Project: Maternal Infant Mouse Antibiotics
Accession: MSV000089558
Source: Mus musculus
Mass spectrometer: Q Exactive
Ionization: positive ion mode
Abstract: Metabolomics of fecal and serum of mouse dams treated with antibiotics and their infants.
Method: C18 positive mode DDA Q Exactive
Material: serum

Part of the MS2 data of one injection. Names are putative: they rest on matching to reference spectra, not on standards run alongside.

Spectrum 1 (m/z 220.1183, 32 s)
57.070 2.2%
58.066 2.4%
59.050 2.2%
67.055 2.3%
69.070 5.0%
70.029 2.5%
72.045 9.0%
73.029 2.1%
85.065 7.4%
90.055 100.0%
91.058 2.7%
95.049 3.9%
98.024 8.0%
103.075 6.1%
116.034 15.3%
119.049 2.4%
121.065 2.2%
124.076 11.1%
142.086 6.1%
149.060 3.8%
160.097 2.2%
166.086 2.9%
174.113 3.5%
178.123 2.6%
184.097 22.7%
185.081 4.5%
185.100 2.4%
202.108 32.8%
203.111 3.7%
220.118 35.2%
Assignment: Level 2: pantothenic acid | C9H17NO5 | [M+H]+ | CC(C)(CO)C(O)C(=O)NCCC(=O)O. Class: Organic oxygen compounds > Organooxygen compounds.
Peak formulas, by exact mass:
- m/z 220.118 precursor
- m/z 202.108 C9H16NO4+
- m/z 184.097 C9H14NO3+
- m/z 174.113 C8H16NO3+
- m/z 166.086 C9H12NO2+
- m/z 160.097 C7H14NO3+ from *CNC(=O)C(O)C(C)(C)CO
- m/z 142.086 C7H12NO2+
- m/z 124.076 C7H10NO+
- m/z 116.034 C4H6NO3+ from *C(=O)NCCC(=O)O
- m/z 103.075 C5H11O2+ from *C(O)C(C)(C)CO
- m/z 98.024 C4H4NO2+
- m/z 95.049 C6H7O+
- m/z 90.055 C3H8NO2+
- m/z 85.065 C5H9O+
- m/z 73.029 C3H5O2+
- m/z 72.045 C3H6NO+
- m/z 70.029 C3H4NO+
- m/z 69.070 C5H9+
- m/z 67.055 C5H7+
- m/z 59.050 C3H7O+
- m/z 57.070 C4H9+

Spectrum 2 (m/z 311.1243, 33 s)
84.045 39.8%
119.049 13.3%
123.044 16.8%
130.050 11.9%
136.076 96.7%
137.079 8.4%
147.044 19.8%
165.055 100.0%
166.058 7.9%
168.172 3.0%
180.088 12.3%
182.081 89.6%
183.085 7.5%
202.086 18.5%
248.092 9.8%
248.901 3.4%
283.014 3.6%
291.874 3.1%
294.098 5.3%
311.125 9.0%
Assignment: Putatively Glutamyltyrosine (C14H18N2O6, [M+H]+): C(O)(CCC(N)C(=O)O)=NC(Cc1ccc(O)cc1)C(=O)O. Compound class: Carboxylic acids and derivatives.
Peak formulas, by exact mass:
- m/z 311.125 precursor
- m/z 294.098 C14H16NO6+
- m/z 248.092 C13H14NO4+
- m/z 202.086 C12H12NO2+
- m/z 182.081 C9H12NO3+
- m/z 165.055 C9H9O3+ from *C(Cc1ccc(O)cc1)C(=O)O
- m/z 147.044 C9H7O2+
- m/z 136.076 C8H10NO+ tyrosine immonium
- m/z 130.050 C5H8NO3+
- m/z 123.044 C7H7O2+
- m/z 119.049 C8H7O+
- m/z 84.045 C4H6NO+

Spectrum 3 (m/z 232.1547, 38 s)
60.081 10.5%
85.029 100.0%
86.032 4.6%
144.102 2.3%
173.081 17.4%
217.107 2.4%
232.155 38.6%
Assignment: CAR 4:0, C11H21NO4, [M+H]+ (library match). Compound class: acylcarnitine.
Peak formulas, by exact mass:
- m/z 232.155 precursor
- m/z 173.081 C8H13O4+
- m/z 144.102 C7H14NO2+
- m/z 85.029 C4H5O2+
- m/z 60.081 C3H10N+

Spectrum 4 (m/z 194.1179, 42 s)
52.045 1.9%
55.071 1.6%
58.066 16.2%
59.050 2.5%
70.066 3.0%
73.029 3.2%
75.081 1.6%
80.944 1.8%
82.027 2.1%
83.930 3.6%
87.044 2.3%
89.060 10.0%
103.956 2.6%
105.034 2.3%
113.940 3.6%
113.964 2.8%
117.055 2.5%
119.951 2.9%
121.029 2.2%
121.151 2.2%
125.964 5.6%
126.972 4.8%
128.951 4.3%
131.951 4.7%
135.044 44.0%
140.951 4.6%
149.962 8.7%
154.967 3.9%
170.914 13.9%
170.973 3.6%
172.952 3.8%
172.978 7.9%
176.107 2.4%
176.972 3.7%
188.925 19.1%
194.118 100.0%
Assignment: Ion C11H16NO2+, likely [M+H]+ of C11H15NO2; structure open. Estimated probability 0.90.
Peak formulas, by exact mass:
- m/z 194.118 precursor
- m/z 176.107 C11H14NO+
- m/z 135.044 C8H7O2+
- m/z 121.029 C7H5O2+
- m/z 105.034 C7H5O+
- m/z 87.044 C4H7O2+
- m/z 73.029 C3H5O2+
- m/z 70.066 C4H8N+
- m/z 59.050 C3H7O+
- m/z 58.066 C3H8N+
Chance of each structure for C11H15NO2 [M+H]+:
- 0.12 1,3-Benzodioxolylbutanamine, CCC(N)Cc1ccc2c(c1)OCO2
- 0.88 not listed

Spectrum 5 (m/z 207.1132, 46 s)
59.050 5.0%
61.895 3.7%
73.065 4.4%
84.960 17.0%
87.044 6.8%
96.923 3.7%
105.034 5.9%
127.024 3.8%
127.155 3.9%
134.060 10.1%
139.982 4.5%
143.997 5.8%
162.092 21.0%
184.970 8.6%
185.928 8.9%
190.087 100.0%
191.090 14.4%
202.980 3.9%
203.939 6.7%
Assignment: Composition C11H15N2O2+; not identified further. Estimated probability 1.00.
Peak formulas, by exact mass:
- m/z 190.087 C11H12NO2+
- m/z 162.092 C10H12NO+
- m/z 134.060 C8H8NO+
- m/z 105.034 C7H5O+
- m/z 87.044 C4H7O2+
- m/z 73.065 C4H9O+
- m/z 59.050 C3H7O+

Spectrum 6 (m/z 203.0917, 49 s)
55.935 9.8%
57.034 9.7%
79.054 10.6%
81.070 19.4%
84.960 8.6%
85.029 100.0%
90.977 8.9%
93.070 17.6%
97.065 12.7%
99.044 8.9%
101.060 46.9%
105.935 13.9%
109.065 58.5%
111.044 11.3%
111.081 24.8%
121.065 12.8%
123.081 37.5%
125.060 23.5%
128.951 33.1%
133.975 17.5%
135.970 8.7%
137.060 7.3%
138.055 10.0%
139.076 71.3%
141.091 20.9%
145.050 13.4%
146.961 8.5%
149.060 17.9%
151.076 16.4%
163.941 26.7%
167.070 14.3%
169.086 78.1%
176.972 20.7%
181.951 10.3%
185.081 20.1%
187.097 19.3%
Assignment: Composition C9H15O5+; not identified further. Estimated probability 0.99.
Peak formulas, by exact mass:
- m/z 185.081 C9H13O4+
- m/z 167.070 C9H11O3+
- m/z 149.060 C9H9O2+
- m/z 145.050 C6H9O4+
- m/z 141.091 C8H13O2+
- m/z 139.076 C8H11O2+
- m/z 137.060 C8H9O2+
- m/z 125.060 C7H9O2+
- m/z 123.081 C8H11O+
- m/z 121.065 C8H9O+
- m/z 111.081 C7H11O+
- m/z 111.044 C6H7O2+
- m/z 109.065 C7H9O+
- m/z 101.060 C5H9O2+
- m/z 99.044 C5H7O2+
- m/z 97.065 C6H9O+
- m/z 93.070 C7H9+
- m/z 85.029 C4H5O2+
- m/z 81.070 C6H9+
- m/z 79.054 C6H7+
- m/z 57.034 C3H5O+

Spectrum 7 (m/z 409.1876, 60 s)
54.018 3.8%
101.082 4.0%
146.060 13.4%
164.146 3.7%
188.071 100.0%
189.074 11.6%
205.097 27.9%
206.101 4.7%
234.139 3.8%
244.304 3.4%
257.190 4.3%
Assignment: Composition C22H25N4O4+; not identified further. Class: Indoles and derivatives. Estimated probability 0.99.
Peak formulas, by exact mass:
- m/z 205.097 C11H13N2O2+
- m/z 188.071 C11H10NO2+
- m/z 146.060 C9H8NO+
Chance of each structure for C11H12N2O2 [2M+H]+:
- 0.30 Tryptophan, NC(Cc1c[nH]c2ccccc12)C(=O)O
- 0.70 not listed

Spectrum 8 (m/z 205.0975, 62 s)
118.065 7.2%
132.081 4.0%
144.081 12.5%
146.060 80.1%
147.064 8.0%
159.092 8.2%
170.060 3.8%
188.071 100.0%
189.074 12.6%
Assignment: [M+H]+, C11H12N2O2, NC(Cc1c[nH]c2ccccc12)C(=O)O, Tryptophan [level 2] Alternative with the same formula: O=C(O)CNCc1c[nH]c2ccccc12. (Indoles and derivatives).
Peak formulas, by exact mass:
- m/z 188.071 C11H10NO2+
- m/z 170.060 C11H8NO+
- m/z 159.092 C10H11N2+
- m/z 146.060 C9H8NO+
- m/z 144.081 C10H10N+
- m/z 132.081 C9H10N+
- m/z 118.065 C8H8N+
